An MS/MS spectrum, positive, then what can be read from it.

{"spectrum": "S1", "z": "1+", "prec_mz": 204.0490, "peaks": [[102.0533,99],[104.0619,110,"C8H8+•"],[143.0743,105],[164.0159,81],[167.0108,41],[187.0216,630,"C8H8FO2S+ loss of NH3"],[188.0262,165],[204.0495,999,"C8H11FNO2S+ (precursor)"]]}
Interpretation: C8H10FNO2S, seen as [M+H]+; assigned to 4-(2-Aminoethyl)benzenesulfonyl fluoride, NCCc1ccc(S(=O)(=O)F)cc1. Estimated probability 0.91. Eluted at 2.0 min.
Chance of each structure for C8H10FNO2S [M+H]+: 91% 4-(2-Aminoethyl)benzenesulfonyl fluoride, NCCc1ccc(S(=O)(=O)F)cc1 | 9% not listed

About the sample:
Species: Homo sapiens
Acquired on: maXis
Extract: methanol-water (4:1)
Clinical group: healthy, caries free
Dentition stage: Mixed
Material: saliva
Method: C18 reverse phase, ESI positive, maXis
Study: Children Saliva
Keywords: Saliva Childhood Caries Health
